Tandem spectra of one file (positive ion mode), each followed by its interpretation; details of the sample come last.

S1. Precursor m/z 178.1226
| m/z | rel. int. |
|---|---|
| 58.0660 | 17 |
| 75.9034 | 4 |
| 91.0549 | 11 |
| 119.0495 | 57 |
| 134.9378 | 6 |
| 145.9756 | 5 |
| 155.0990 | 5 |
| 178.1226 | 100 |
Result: Composition C11H16NO+; not identified further. Estimated probability 1.00. Retention time: 1.7 min.
Ranked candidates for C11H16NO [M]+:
(3-formylphenyl)methyl-trimethylazanium, C[N+](C)(C)Cc1cccc(C=O)c1: 0.34
(2-formylphenyl)methyl-trimethylazanium, C[N+](C)(C)Cc1ccccc1C=O: 0.27
trimethyl(phenacyl)azanium, C[N+](C)(C)CC(=O)c1ccccc1: 0.16
(4-formylphenyl)methyl-trimethylazanium, C[N+](C)(C)Cc1ccc(C=O)cc1: 0.04
none of these: 0.19
Peak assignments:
178.1226 = C11H16NO+ (precursor)
119.0495 = C8H7O+ (C3H9N lost)
91.0549 = C7H7+ (C4H9NO lost)
58.0660 = C3H8N+

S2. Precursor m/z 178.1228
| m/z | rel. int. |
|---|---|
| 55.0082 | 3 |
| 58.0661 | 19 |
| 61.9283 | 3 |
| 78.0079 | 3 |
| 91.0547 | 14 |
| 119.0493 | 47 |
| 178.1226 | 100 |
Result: Composition C11H16NO+; not identified further. Class: Benzene and substituted derivatives. Estimated probability 1.00. Retention time: 2.2 min.
Ranked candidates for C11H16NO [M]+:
(3-formylphenyl)methyl-trimethylazanium, C[N+](C)(C)Cc1cccc(C=O)c1: 0.34
(2-formylphenyl)methyl-trimethylazanium, C[N+](C)(C)Cc1ccccc1C=O: 0.27
trimethyl(phenacyl)azanium, C[N+](C)(C)CC(=O)c1ccccc1: 0.16
(4-formylphenyl)methyl-trimethylazanium, C[N+](C)(C)Cc1ccc(C=O)cc1: 0.04
none of these: 0.19
Peak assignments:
178.1226 = C11H16NO+ (precursor)
119.0493 = C8H7O+ (C3H9N lost)
91.0547 = C7H7+ (C4H9NO lost)
58.0661 = C3H8N+

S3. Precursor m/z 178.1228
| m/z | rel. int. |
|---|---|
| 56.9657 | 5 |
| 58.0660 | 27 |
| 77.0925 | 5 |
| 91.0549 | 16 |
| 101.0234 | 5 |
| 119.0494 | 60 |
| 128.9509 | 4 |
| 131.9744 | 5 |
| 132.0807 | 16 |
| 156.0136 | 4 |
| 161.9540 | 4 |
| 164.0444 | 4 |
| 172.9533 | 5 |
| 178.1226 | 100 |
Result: Composition C11H16NO+; not identified further. Estimated probability 1.00. Retention time: 2.7 min.
Ranked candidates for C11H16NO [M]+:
(2-formylphenyl)methyl-trimethylazanium, C[N+](C)(C)Cc1ccccc1C=O: 0.17
trimethyl(phenacyl)azanium, C[N+](C)(C)CC(=O)c1ccccc1: 0.17
none of these: 0.66
Peak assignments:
178.1226 = C11H16NO+ (precursor)
132.0807 = C9H10N+ (C2H6O lost)
119.0494 = C8H7O+ (C3H9N lost)
91.0549 = C7H7+ (C4H9NO lost)
58.0660 = C3H8N+

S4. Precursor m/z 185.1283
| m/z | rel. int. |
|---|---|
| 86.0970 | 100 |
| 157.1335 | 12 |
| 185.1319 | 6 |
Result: Composition C9H17N2O2+; not identified further. Class: Carboxylic acids and derivatives. Estimated probability 1.00. Retention time: 2.7 min.
Peak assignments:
157.1335 = C8H17N2O+ (CO lost)
86.0970 = C5H12N+ (C4H5NO2 lost)

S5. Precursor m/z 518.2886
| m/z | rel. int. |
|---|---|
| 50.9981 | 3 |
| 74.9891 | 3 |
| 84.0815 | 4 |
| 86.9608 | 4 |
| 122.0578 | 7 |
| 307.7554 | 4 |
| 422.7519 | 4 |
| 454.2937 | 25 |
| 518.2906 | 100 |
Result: Unassigned. Retention time: 4.1 min.

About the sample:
Organism: Rattus norvegicus
MS platform: Q Exactive
Run details: method: C18 reverse phase, positive mode, Q Exactive; sleep: ad libitum; strain: Sprague Dawley; treatment: control diet; latitude and longitude as deposited: 42.06 N, 87.67 W; time: time point 4; material: feces; extract: methanol-water methanol-water (1:1)
Data set: ONR Primary - Stool and Plasma
MassIVE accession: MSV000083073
